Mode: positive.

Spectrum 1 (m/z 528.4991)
	57.0707(72) [C4H9+]
	59.0612(43)
	71.0863(100) [C5H11+]
	85.1018(65) [C6H13+]
	88.1128(22)
	99.1173(8) [C7H15+]
	101.0602(33) [C5H9O2+]
	111.0444(43) [C6H7O2+]
	129.0548(46) [C6H9O3+]
	147.0652(37) [C6H11O4+]
	311.2583(44)
	312.2628(7)
	329.2673(17)
	511.4725(19) [C32H63O4+]
ID: Ion formula C32H66NO4+; adduct and structure open. Likely class: Fatty Acyls. Confidence 0.95. Retention time: 960 s.

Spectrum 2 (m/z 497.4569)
	55.0551(6) [C4H7+]
	57.0707(94) [C4H9+]
	71.0863(100) [C5H11+]
	83.0499(8) [C5H7O+]
	85.1018(78) [C6H13+]
	99.1174(10) [C7H15+]
	101.0602(51) [C5H9O2+]
	111.0445(49) [C6H7O2+]
	111.1174(5) [C8H15+]
	113.1328(8) [C8H17+]
	129.0549(51) [C6H9O3+]
	147.0651(37) [C6H11O4+]
	297.2420(19) [C18H33O3+]
	311.2581(13) [C19H35O3+]
ID: Ion formula C31H61O4+; adduct and structure open. Likely class: Fatty Acyls. Confidence 0.99. Retention time: 961 s.

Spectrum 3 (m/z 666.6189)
	81.0706(13) [C6H9+]
	83.0862(9) [C6H11+]
	95.0860(19) [C7H11+]
	105.0705(8) [C8H9+]
	109.1016(17) [C8H13+]
	123.1172(7) [C9H15+]
	133.1011(9) [C10H13+]
	135.1169(16) [C10H15+]
	147.1169(28) [C11H15+]
	149.1325(9) [C11H17+]
	161.1324(22) [C12H17+]
	175.1481(11) [C13H19+]
	369.3517(100) [C27H45+]
	370.3546(20)
ID: [M+NH4]+ of CE 18:2, C45H76O2 (rule-based lipid annotation). The chain is known only by its carbons and double bonds. Retention time: 962 s.

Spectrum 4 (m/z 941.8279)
	67.0549(11) [C5H7+]
	69.0704(5) [C5H9+]
	81.0707(11) [C6H9+]
	88.1127(100) [C5H14N+]
	91.9288(4)
	95.0861(12) [C7H11+]
	109.1016(4) [C8H13+]
	121.1014(5) [C9H13+]
	575.5086(5) [C37H67O4+]
	577.5184(5)
ID: Ion formula C59H109N2O6+; adduct and structure open. Another ion of the same compound would help confirm this. Confidence 0.94. Retention time: 962 s.

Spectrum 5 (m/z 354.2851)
	59.0499(21) [C3H7O+]
	87.0446(11) [C4H7O2+]
	103.0757(100) [C5H11O2+]
	175.1327(6) [C9H19O3+]
ID: Ion C17H40NO6+, likely [M+NH4]+ of C17H36O6; structure open. Likely class: Organooxygen compounds. Confidence 0.95. Retention time: 965 s.
Possible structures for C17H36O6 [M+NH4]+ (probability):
  42% CCCCOCCOCCOCOCCOCCOCCCC
  58% other

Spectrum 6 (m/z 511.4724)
	55.0550(8) [C4H7+]
	57.0707(85) [C4H9+]
	69.0706(5) [C5H9+]
	71.0862(100) [C5H11+]
	83.0496(8) [C5H7O+]
	85.1018(69) [C6H13+]
	99.1173(9) [C7H15+]
	101.0601(47) [C5H9O2+]
	111.0444(35) [C6H7O2+]
	113.1324(8) [C8H17+]
	129.0549(45) [C6H9O3+]
	147.0650(33) [C6H11O4+]
	311.2582(26) [C19H35O3+]
	329.2685(8) [C19H37O4+]
ID: Ion formula C32H63O4+; adduct and structure open. Likely class: Fatty Acyls. Confidence 0.99. Retention time: 965 s.

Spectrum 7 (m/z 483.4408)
	57.0707(84) [C4H9+]
	59.0612(15)
	71.0863(100) [C5H11+]
	80.9485(8)
	83.0497(8) [C5H7O+]
	85.1018(87) [C6H13+]
	88.1125(8)
	99.1174(15) [C7H15+]
	101.0603(61) [C5H9O2+]
	111.0443(53) [C6H7O2+]
	113.1329(8) [C8H17+]
	129.0549(69) [C6H9O3+]
	147.0650(50) [C6H11O4+]
	297.2426(31) [C18H33O3+]
ID: Ion C30H59O4+, likely [M+H]+ of C30H58O4; structure open. Likely class: Fatty Acyls. Confidence 0.98. Retention time: 966 s.
Possible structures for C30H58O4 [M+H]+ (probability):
  24% bis(10-methylundecyl) hexanedioate, CC(C)CCCCCCCCCOC(=O)CCCCC(=O)OCCCCCCCCCC(C)C
  9% didodecyl hexanedioate, CCCCCCCCCCCCOC(=O)CCCCC(=O)OCCCCCCCCCCCC
  5% bis(2-ethyldecyl) hexanedioate, CCCCCCCCC(CC)COC(=O)CCCCC(=O)OCC(CC)CCCCCCCC
  4% bis(2-butyloctyl) hexanedioate, CCCCCCC(CCCC)COC(=O)CCCCC(=O)OCC(CCCC)CCCCCC
  58% other

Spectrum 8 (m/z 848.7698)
	59.0612(100)
	67.0551(52) [C5H7+]
	69.0705(23) [C5H9+]
	71.0863(40) [C5H11+]
	81.0705(69) [C6H9+]
	83.0861(35) [C6H11+]
	85.1017(25) [C6H13+]
	95.0861(72) [C7H11+]
	109.1016(31) [C8H13+]
	549.4850(35)
	551.5046(58) [C35H67O4+]
	575.5038(97) [C37H67O4+]
	576.5063(30)
	577.5173(22) [C37H69O4+]
ID: Level 3: TG 50:2 | C53H98O6 | [M+NH4]+. Retention time: 966 s.

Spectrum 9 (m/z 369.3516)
	69.0706(13) [C5H9+]
	81.0705(32) [C6H9+]
	83.0861(14) [C6H11+]
	95.0860(30) [C7H11+]
	105.0703(12) [C8H9+]
	109.1016(27) [C8H13+]
	119.0858(12) [C9H11+]
	133.1013(12) [C10H13+]
	135.1170(27) [C10H15+]
	147.1169(38) [C11H15+]
	149.1324(16) [C11H17+]
	161.1325(35) [C12H17+]
	175.1483(14) [C13H19+]
	369.3515(100) [precursor]
ID: Ion formula C27H45+; adduct and structure open. Likely class: Steroids and steroid derivatives. Possibly formed in the source. Confidence 1.00. Retention time: 969 s.

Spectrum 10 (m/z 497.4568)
	55.0552(8) [C4H7+]
	57.0707(84) [C4H9+]
	71.0863(100) [C5H11+]
	83.0499(10) [C5H7O+]
	85.1018(76) [C6H13+]
	99.1171(11) [C7H15+]
	101.0602(52) [C5H9O2+]
	111.0443(44) [C6H7O2+]
	113.1325(10) [C8H17+]
	129.0549(54) [C6H9O3+]
	147.0652(39) [C6H11O4+]
	297.2428(19) [C18H33O3+]
	311.2584(13) [C19H35O3+]
	315.2552(8) [C18H35O4+]
ID: Ion formula C31H61O4+; adduct and structure open. Likely class: Fatty Acyls. Confidence 0.99. Retention time: 970 s.

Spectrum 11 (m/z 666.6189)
	81.0705(13) [C6H9+]
	83.0861(8) [C6H11+]
	95.0860(16) [C7H11+]
	107.0861(6) [C8H11+]
	109.1016(17) [C8H13+]
	121.1014(7) [C9H13+]
	123.1170(7) [C9H15+]
	135.1169(16) [C10H15+]
	147.1168(24) [C11H15+]
	149.1325(7) [C11H17+]
	161.1324(18) [C12H17+]
	175.1479(10) [C13H19+]
	369.3516(100) [C27H45+]
	370.3552(19)
ID: Lipid: CE 18:2 (C45H76O2, [M+NH4]+). Retention time: 971 s.

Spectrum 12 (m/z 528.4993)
	57.0707(77) [C4H9+]
	59.0612(42)
	71.0863(100) [C5H11+]
	85.1018(69) [C6H13+]
	88.1127(21)
	99.1173(10) [C7H15+]
	101.0602(37) [C5H9O2+]
	111.0445(42) [C6H7O2+]
	113.1329(9) [C8H17+]
	129.0548(56) [C6H9O3+]
	147.0655(32) [C6H11O4+]
	311.2582(52)
	329.2707(16) [C19H37O4+]
	511.4725(20) [C32H63O4+]
ID: Ion formula C32H66NO4+; adduct and structure open. Likely class: Fatty Acyls. Confidence 0.95. Retention time: 971 s.

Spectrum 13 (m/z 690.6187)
	81.0706(13) [C6H9+]
	83.0863(5) [C6H11+]
	95.0861(14) [C7H11+]
	105.0705(4) [C8H9+]
	109.1015(18) [C8H13+]
	119.0859(4) [C9H11+]
	135.1170(19) [C10H15+]
	147.1173(24) [C11H15+]
	161.1324(24) [C12H17+]
	175.1477(5) [C13H19+]
	301.1415(40)
	369.3515(100) [C27H45+]
	370.3546(18)
	413.2663(74)
ID: cholesteryl ester; CE 20:4; C47H76O2; [M+NH4]+. Retention time: 971 s.

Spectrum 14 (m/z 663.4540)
	57.0706(26)
	59.0612(10)
	80.9483(10)
	81.0705(10)
	327.0790(62) [C18H16O4P+]
	369.3523(41)
	383.1399(55) [C22H24O4P+]
	439.2038(70) [C26H32O4P+]
	495.2652(100) [C30H40O4P+]
	496.2663(26)
	551.3281(39) [C34H48O4P+]
	607.3915(49) [C38H56O4P+]
	608.3929(11)
	663.4540(44) [precursor]
ID: Level 3: C42H63O4P | [M+H]+ | Tris(2,4-di-tert-butylphenyl)phosphate or isomer | CC(C)(C)c1ccc(OP(=O)(Oc2ccc(C(C)(C)C)cc2C(C)(C)C)Oc2ccc(C(C)(C)C)cc2C(C)(C)C)c(C(C)(C)C)c1. (Organic acids and derivatives > Organic phosphoric acids and derivatives). Retention time: 973 s.

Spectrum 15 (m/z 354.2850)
	59.0499(23) [C3H7O+]
	87.0446(12) [C4H7O2+]
	103.0758(100) [C5H11O2+]
	175.1329(6) [C9H19O3+]
ID: Ion C17H40NO6+, likely [M+NH4]+ of C17H36O6; structure open. Likely class: Organooxygen compounds. Confidence 0.95. Retention time: 974 s.
Possible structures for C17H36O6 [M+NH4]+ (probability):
  42% CCCCOCCOCCOCOCCOCCOCCCC
  58% other

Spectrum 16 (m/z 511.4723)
	55.0550(5) [C4H7+]
	57.0707(80) [C4H9+]
	71.0863(100) [C5H11+]
	83.0498(6) [C5H7O+]
	85.1018(62) [C6H13+]
	99.1172(6) [C7H15+]
	101.0602(41) [C5H9O2+]
	111.0443(35) [C6H7O2+]
	113.1327(8) [C8H17+]
	127.1482(5) [C9H19+]
	129.0548(43) [C6H9O3+]
	147.0652(34) [C6H11O4+]
	311.2584(25) [C19H35O3+]
	329.2695(5) [C19H37O4+]
ID: Ion formula C32H63O4+; adduct and structure open. Likely class: Fatty Acyls. Confidence 0.99. Retention time: 974 s.

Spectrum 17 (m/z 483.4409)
	55.0550(8) [C4H7+]
	57.0707(99) [C4H9+]
	59.0611(16)
	71.0862(100) [C5H11+]
	80.9482(8)
	83.0497(8) [C5H7O+]
	85.1018(76) [C6H13+]
	88.1127(6)
	99.1170(6) [C7H15+]
	101.0602(52) [C5H9O2+]
	111.0444(45) [C6H7O2+]
	129.0549(61) [C6H9O3+]
	147.0651(43) [C6H11O4+]
	297.2419(30) [C18H33O3+]
ID: Ion C30H59O4+, likely [M+H]+ of C30H58O4; structure open. Likely class: Fatty Acyls. Confidence 0.98. Retention time: 977 s.
Possible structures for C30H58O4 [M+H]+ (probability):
  24% bis(10-methylundecyl) hexanedioate, CC(C)CCCCCCCCCOC(=O)CCCCC(=O)OCCCCCCCCCC(C)C
  9% didodecyl hexanedioate, CCCCCCCCCCCCOC(=O)CCCCC(=O)OCCCCCCCCCCCC
  5% bis(2-ethyldecyl) hexanedioate, CCCCCCCCC(CC)COC(=O)CCCCC(=O)OCC(CC)CCCCCCCC
  4% bis(2-butyloctyl) hexanedioate, CCCCCCC(CCCC)COC(=O)CCCCC(=O)OCC(CCCC)CCCCCC
  58% other

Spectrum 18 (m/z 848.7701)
	59.0612(57)
	67.0550(32) [C5H7+]
	69.0705(8) [C5H9+]
	71.0862(25) [C5H11+]
	81.0706(42) [C6H9+]
	83.0862(9) [C6H11+]
	85.1018(10) [C6H13+]
	95.0860(42) [C7H11+]
	109.1017(16) [C8H13+]
	549.4861(25) [C35H65O4+]
	551.5047(42) [C35H67O4+]
	575.5024(100) [C37H67O4+]
	576.5034(19)
	577.5181(8) [C37H69O4+]
ID: Level 3: TG 50:2 | C53H98O6 | [M+NH4]+. Retention time: 977 s.

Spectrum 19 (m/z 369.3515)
	69.0706(13) [C5H9+]
	81.0705(32) [C6H9+]
	83.0862(14) [C6H11+]
	93.0704(13) [C7H9+]
	95.0860(33) [C7H11+]
	107.0860(16) [C8H11+]
	109.1015(32) [C8H13+]
	123.1170(14) [C9H15+]
	135.1169(26) [C10H15+]
	147.1168(38) [C11H15+]
	149.1325(16) [C11H17+]
	161.1325(39) [C12H17+]
	175.1481(15) [C13H19+]
	369.3513(100) [precursor]
ID: Ion formula C27H45+; adduct and structure open. Likely class: Steroids and steroid derivatives. Possibly formed in the source. Confidence 1.00. Retention time: 978 s.

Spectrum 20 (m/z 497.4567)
	55.0552(7) [C4H7+]
	57.0707(79) [C4H9+]
	71.0862(100) [C5H11+]
	83.0497(9) [C5H7O+]
	85.1017(76) [C6H13+]
	99.1172(12) [C7H15+]
	101.0601(44) [C5H9O2+]
	111.0444(42) [C6H7O2+]
	113.1331(8) [C8H17+]
	129.0548(56) [C6H9O3+]
	147.0652(40) [C6H11O4+]
	297.2433(16) [C18H33O3+]
	311.2580(14) [C19H35O3+]
	315.2552(5) [C18H35O4+]
ID: Ion formula C31H61O4+; adduct and structure open. Likely class: Fatty Acyls. Confidence 0.98. Retention time: 979 s.

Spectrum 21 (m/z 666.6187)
	81.0705(14) [C6H9+]
	83.0862(7) [C6H11+]
	95.0860(15) [C7H11+]
	109.1015(15) [C8H13+]
	121.1015(8) [C9H13+]
	123.1171(8) [C9H15+]
	133.1016(8) [C10H13+]
	135.1170(14) [C10H15+]
	147.1168(23) [C11H15+]
	149.1326(11) [C11H17+]
	161.1323(24) [C12H17+]
	175.1481(9) [C13H19+]
	369.3514(100) [C27H45+]
	370.3543(21)
ID: CE 18:2, C45H76O2, [M+NH4]+; cholesteryl ester by its class-specific fragments. Retention time: 980 s.

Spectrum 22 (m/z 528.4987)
	55.0551(8) [C4H7+]
	57.0707(89) [C4H9+]
	59.0611(40)
	71.0863(100) [C5H11+]
	85.1018(71) [C6H13+]
	88.1127(23)
	99.1175(8) [C7H15+]
	101.0601(37) [C5H9O2+]
	111.0444(47) [C6H7O2+]
	129.0548(51) [C6H9O3+]
	147.0653(31) [C6H11O4+]
	311.2581(49)
	329.2684(20) [C19H37O4+]
	511.4729(23) [C32H63O4+]
ID: Ion formula C32H66NO4+; adduct and structure open. Likely class: Fatty Acyls. Confidence 0.95. Retention time: 982 s.

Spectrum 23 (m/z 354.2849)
	59.0500(22) [C3H7O+]
	87.0446(12) [C4H7O2+]
	103.0758(100) [C5H11O2+]
	175.1329(6) [C9H19O3+]
ID: Ion C17H40NO6+, likely [M+NH4]+ of C17H36O6; structure open. Likely class: Organooxygen compounds. Confidence 0.95. Retention time: 983 s.
Possible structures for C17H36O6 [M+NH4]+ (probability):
  42% CCCCOCCOCCOCOCCOCCOCCCC
  58% other

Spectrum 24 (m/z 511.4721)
	55.0550(5) [C4H7+]
	57.0707(82) [C4H9+]
	71.0863(100) [C5H11+]
	83.0498(7) [C5H7O+]
	85.1018(60) [C6H13+]
	89.0602(5)
	99.1172(10) [C7H15+]
	101.0602(36) [C5H9O2+]
	111.0445(33) [C6H7O2+]
	127.1484(6) [C9H19+]
	129.0548(40) [C6H9O3+]
	147.0651(29) [C6H11O4+]
	311.2581(24) [C19H35O3+]
	329.2690(7) [C19H37O4+]
ID: Ion formula C32H63O4+; adduct and structure open. Likely class: Fatty Acyls. Confidence 0.99. Retention time: 983 s.

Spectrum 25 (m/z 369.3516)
	69.0706(14) [C5H9+]
	81.0705(35) [C6H9+]
	83.0863(15) [C6H11+]
	93.0703(12) [C7H9+]
	95.0860(32) [C7H11+]
	107.0859(17) [C8H11+]
	109.1016(34) [C8H13+]
	121.1015(13) [C9H13+]
	135.1170(28) [C10H15+]
	147.1168(47) [C11H15+]
	149.1324(17) [C11H17+]
	161.1325(41) [C12H17+]
	175.1482(16) [C13H19+]
	369.3516(100) [precursor]
ID: Ion formula C27H45+; adduct and structure open. Likely class: Steroids and steroid derivatives. Possibly formed in the source. Confidence 1.00. Retention time: 987 s.

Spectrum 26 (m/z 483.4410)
	55.0551(7) [C4H7+]
	57.0707(74) [C4H9+]
	59.0612(12)
	71.0862(100) [C5H11+]
	80.9485(5)
	83.0498(7) [C5H7O+]
	85.1018(63) [C6H13+]
	88.1128(5)
	99.1175(6) [C7H15+]
	101.0602(53) [C5H9O2+]
	111.0444(50) [C6H7O2+]
	129.0549(62) [C6H9O3+]
	147.0649(38) [C6H11O4+]
	297.2428(30) [C18H33O3+]
ID: Ion C30H59O4+, likely [M+H]+ of C30H58O4; structure open. Likely class: Fatty Acyls. Confidence 0.98. Retention time: 987 s.
Possible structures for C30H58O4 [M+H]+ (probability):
  24% bis(10-methylundecyl) hexanedioate, CC(C)CCCCCCCCCOC(=O)CCCCC(=O)OCCCCCCCCCC(C)C
  9% didodecyl hexanedioate, CCCCCCCCCCCCOC(=O)CCCCC(=O)OCCCCCCCCCCCC
  5% bis(2-ethyldecyl) hexanedioate, CCCCCCCCC(CC)COC(=O)CCCCC(=O)OCC(CC)CCCCCCCC
  4% bis(2-butyloctyl) hexanedioate, CCCCCCC(CCCC)COC(=O)CCCCC(=O)OCC(CCCC)CCCCCC
  58% other

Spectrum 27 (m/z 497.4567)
	55.0551(9) [C4H7+]
	57.0707(87) [C4H9+]
	71.0862(100) [C5H11+]
	83.0499(10) [C5H7O+]
	85.1018(72) [C6H13+]
	99.1173(13) [C7H15+]
	101.0602(47) [C5H9O2+]
	111.0444(40) [C6H7O2+]
	113.1327(8) [C8H17+]
	129.0548(49) [C6H9O3+]
	147.0652(36) [C6H11O4+]
	297.2421(17) [C18H33O3+]
	311.2571(14) [C19H35O3+]
	315.2542(6) [C18H35O4+]
ID: Ion formula C31H61O4+; adduct and structure open. Likely class: Fatty Acyls. Confidence 0.99. Retention time: 988 s.

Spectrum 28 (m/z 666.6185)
	81.0705(16) [C6H9+]
	93.0704(7) [C7H9+]
	95.0859(19) [C7H11+]
	109.1018(15) [C8H13+]
	119.0855(7) [C9H11+]
	121.1014(9) [C9H13+]
	133.1013(6) [C10H13+]
	135.1169(15) [C10H15+]
	147.1167(28) [C11H15+]
	149.1325(7) [C11H17+]
	161.1326(22) [C12H17+]
	175.1481(10) [C13H19+]
	369.3513(100) [C27H45+]
	370.3560(19)
ID: Lipid: CE 18:2 (C45H76O2, [M+NH4]+). Retention time: 989 s.

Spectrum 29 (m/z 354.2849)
	59.0500(21) [C3H7O+]
	87.0446(11) [C4H7O2+]
	103.0758(100) [C5H11O2+]
	175.1328(6) [C9H19O3+]
ID: Ion C17H40NO6+, likely [M+NH4]+ of C17H36O6; structure open. Likely class: Organooxygen compounds. Confidence 0.95. Retention time: 992 s.
Possible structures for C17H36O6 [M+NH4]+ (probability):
  42% CCCCOCCOCCOCOCCOCCOCCCC
  58% other

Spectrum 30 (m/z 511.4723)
	55.0550(7) [C4H7+]
	57.0707(75) [C4H9+]
	71.0862(100) [C5H11+]
	83.0497(8) [C5H7O+]
	85.1017(61) [C6H13+]
	97.1014(4) [C7H13+]
	99.1172(9) [C7H15+]
	101.0601(35) [C5H9O2+]
	111.0444(36) [C6H7O2+]
	113.1328(7) [C8H17+]
	129.0548(41) [C6H9O3+]
	147.0652(26) [C6H11O4+]
	311.2583(22) [C19H35O3+]
	329.2683(5) [C19H37O4+]
ID: Ion formula C32H63O4+; adduct and structure open. Likely class: Fatty Acyls. Confidence 0.99. Retention time: 992 s.

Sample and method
Organism or sample type: Homo sapiens
Sample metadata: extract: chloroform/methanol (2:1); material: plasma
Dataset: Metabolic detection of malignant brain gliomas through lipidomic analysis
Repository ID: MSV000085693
